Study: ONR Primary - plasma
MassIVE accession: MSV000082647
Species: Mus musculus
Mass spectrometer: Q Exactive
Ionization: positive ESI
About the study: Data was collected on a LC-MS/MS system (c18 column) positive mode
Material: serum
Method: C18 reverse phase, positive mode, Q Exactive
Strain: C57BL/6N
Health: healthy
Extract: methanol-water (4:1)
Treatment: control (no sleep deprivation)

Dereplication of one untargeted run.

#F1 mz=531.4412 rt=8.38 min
57.070,7 C4H9+
59.049,4 C3H7O+
67.054,13 C5H7+
69.070,16 C5H9+
71.085,3
79.054,5 C6H7+
81.070,22 C6H9+
83.086,12 C6H11+
93.070,7 C7H9+
95.085,25 C7H11+
97.101,6 C7H13+
105.070,3
107.085,7 C8H11+
109.101,7 C8H13+
111.117,3
119.085,100 C9H11+
120.089,4
121.101,13 C9H13+
123.117,5 C9H15+
125.096,3
133.065,15 C9H9O+
133.101,6 C10H13+
135.117,6 C10H15+
145.101,4 C11H13+
147.116,13 C11H15+
161.133,5 C12H17+
175.149,5 C13H19+
295.006,3
Interpretation: Best ion formula, uncertain: C34H59O4+. Estimated probability 0.62.

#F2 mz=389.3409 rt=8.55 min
51.077,18
55.011,20
69.070,23 C5H9+
81.070,100 C6H9+
95.085,44 C7H11+
107.085,28 C8H11+
109.101,29 C8H13+
119.085,33 C9H11+
121.101,23 C9H13+
175.148,25 C13H19+
215.780,25
344.136,25
389.341,74 C26H45O2+ precursor
Interpretation: Composition C26H45O2+; not identified further. Likely class: Steroids and steroid derivatives. Estimated probability 0.96.
Possible structures (probability): 14% CCC1C(O)C2C3CCC(C(C)CCCO)C3(C)CCC2C2(C)CCC(O)CC12 as [M+H-H2O]+ | 10% CC(C)(O)CCCC1CCC2C3CC=C4CC(C)(O)CCC4(C)C3CCC12C as [M+H]+ | 10% CCCC(C)C1CCC2C3C(=O)C(CC)C4CC(O)CCC4(C)C3CCC12C as [M+H]+ | 8% CC(C)CCC(C)C1CCC2C3CC(=O)C4CC(O)CCC4(C)C3CCC12C as [M+H]+ | 7% CC(C)CCOC(C)C1CCC2C3CC=C4CC(O)CCC4(C)C3CCC12C as [M+H]+ | 51% not listed

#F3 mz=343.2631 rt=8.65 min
67.055,16 C5H7+
81.070,26 C6H9+
91.054,17 C7H7+
93.070,24 C7H9+
95.086,22 C7H11+
105.070,16 C8H9+
107.086,21 C8H11+
109.101,17 C8H13+
117.070,15 C9H9+
119.086,22 C9H11+
121.101,25 C9H13+
131.086,27 C10H11+
133.101,23 C10H13+
135.117,16 C10H15+
145.101,22 C11H13+
147.117,21 C11H15+
149.132,12 C11H17+
159.117,19 C12H15+
161.132,21 C12H17+
163.148,13 C12H19+
173.132,19 C13H17+
175.148,18 C13H19+
187.148,15 C14H19+
201.164,14 C15H21+
269.226,17 C20H29+
293.226,19 C22H29+
311.236,25 C22H31O+
343.263,100 C23H35O2+ precursor
Interpretation: Level 3: related to FA 22:6, with +CH2 (+14.0157 Da). (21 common, 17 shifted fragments) So [M+H]+ of C23H34O2. Reads as one more CH2 (methylated form or homolog). The scaffold is a hypothesis.

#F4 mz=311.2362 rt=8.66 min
55.055,4 C4H7+
57.070,14 C4H9+
67.054,6 C5H7+
69.070,17 C5H9+
71.086,15 C5H11+
72.045,6
81.070,14 C6H9+
83.086,17 C6H11+
85.101,4 C6H13+
95.086,13 C7H11+
97.101,12 C7H13+
107.085,7 C8H11+
109.101,6 C8H13+
113.060,10
121.101,6 C9H13+
123.117,4 C9H15+
135.116,12 C10H15+
149.133,4 C11H17+
159.081,7 C11H11O+
159.117,4 C12H15+
169.101,7 C13H13+
171.116,4 C13H15+
199.112,4 C14H15O+
199.147,4 C15H19+
270.279,18
293.226,26 C22H29+
293.281,5
311.236,100 C22H31O+ precursor
Interpretation: Composition C22H31O+; not identified further. Estimated probability 0.97.

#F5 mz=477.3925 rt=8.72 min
55.055,9 C4H7+
57.070,7 C4H9+
69.070,9 C5H9+
81.070,34 C6H9+
82.877,6
83.086,10 C6H11+
93.070,6 C7H9+
95.086,29 C7H11+
97.101,9 C7H13+
103.033,5
109.101,26 C8H13+
121.101,13 C9H13+
123.117,6 C9H15+
135.117,9 C10H15+
147.117,5 C11H15+
159.117,8 C12H15+
160.957,6
183.031,6
188.956,7
199.147,6
441.368,10
477.395,100 C30H53O4+ precursor
Interpretation: Composition C30H53O4+; not identified further. Estimated probability 0.93.
Possible structures for C30H52O4 [M+H]+ (probability): 25% cyclotriacontane-1,7,16,22-tetrone, O=C1CCCCCCCCC(=O)CCCCCC(=O)CCCCCCCCC(=O)CCCCC1 | 12% Panaxatriol, CC1(C)CCCC(C)(C2CCC3(C)C2C(O)CC2C4(C)CCC(O)C(C)(C)C4C(O)CC23C)O1 | 12% Protopanaxatriol, CC(C)=CCCC(C)(O)C1CCC2(C)C1C(O)CC1C3(C)CCC(O)C(C)(C)C3C(O)CC12C | 4% 13-[(E)-pent-2-enyl]-12-propyldocosa-9,11-dienedioic acid, CCC=CCC(CCCCCCCCC(=O)O)C(=CC=CCCCCCCCC(=O)O)CCC | 3% Sarcoaldesterol A, CC(C)C(C)C1(C)CC1C(C)C1CCC2C3CC(O)C4(O)CC(O)CCC4(C)C3C(O)CC12C | 44% not listed

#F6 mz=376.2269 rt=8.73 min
57.070,11 C4H9+
69.070,2 C5H9+
81.070,9 C6H9+
83.086,2 C6H11+
95.085,2 C7H11+
121.101,2 C9H13+
264.101,20 C17H14NO2+
320.165,10 C21H22NO2+
376.227,100 C25H30NO2+ precursor
Interpretation: Composition C25H30NO2+; not identified further. Estimated probability 1.00.

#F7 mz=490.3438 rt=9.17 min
57.070,23 C4H9+
70.945,3
81.070,8 C6H9+
83.085,5 C6H11+
93.070,5 C7H9+
95.085,8 C7H11+
109.101,7 C8H13+
111.117,4 C8H15+
121.101,7 C9H13+
126.973,5
135.117,4 C10H15+
189.082,4
235.052,23 C12H12O3P+
265.062,22
266.067,4
291.114,48 C16H20O3P+
321.125,8
322.129,5
347.177,100 C20H28O3P+
368.345,5
377.187,24
378.191,7
383.966,4
403.240,39 C24H36O3P+
455.351,5
459.303,15 C28H44O3P+
Interpretation: Composition C29H49NO3P+; not identified further. Another ion of the same compound would help confirm this. Estimated probability 0.91.

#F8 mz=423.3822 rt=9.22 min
55.055,7 C4H7+
57.070,70 C4H9+
67.055,47 C5H7+
69.070,35 C5H9+
71.086,41 C5H11+
79.054,10 C6H7+
81.070,100 C6H9+
83.086,65 C6H11+
85.065,7 C5H9O+
85.101,30 C6H13+
93.070,27 C7H9+
95.085,95 C7H11+
96.089,9
97.065,9 C6H9O+
97.101,41 C7H13+
107.086,13 C8H11+
109.101,54 C8H13+
111.117,13 C8H15+
121.101,41 C9H13+
123.117,13 C9H15+
135.117,47 C10H15+
137.133,8 C10H17+
139.112,11 C9H15O+
149.132,23 C11H17+
153.128,7 C10H17O+
163.148,10 C12H19+
255.136,8
405.372,29 C27H49O2+
Interpretation: Composition C27H51O3+; not identified further. Estimated probability 0.98.

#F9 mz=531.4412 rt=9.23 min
55.055,9 C4H7+
67.055,16 C5H7+
69.070,23 C5H9+
79.054,5 C6H7+
81.070,23 C6H9+
83.086,8 C6H11+
93.070,17 C7H9+
95.085,19 C7H11+
97.101,16 C7H13+
105.070,9 C8H9+
107.086,15 C8H11+
109.101,7 C8H13+
111.117,6 C8H15+
119.085,18 C9H11+
121.101,9 C9H13+
123.117,5 C9H15+
133.101,7 C10H13+
135.117,6 C10H15+
145.101,8 C11H13+
149.133,6 C11H17+
161.132,8 C12H17+
163.148,6 C12H19+
279.233,5 C18H31O2+
305.247,15 C20H33O2+
410.140,4
412.980,5
513.435,5
531.442,100 C34H59O4+ precursor
Interpretation: Best ion formula, uncertain: C34H59O4+. Estimated probability 0.62.
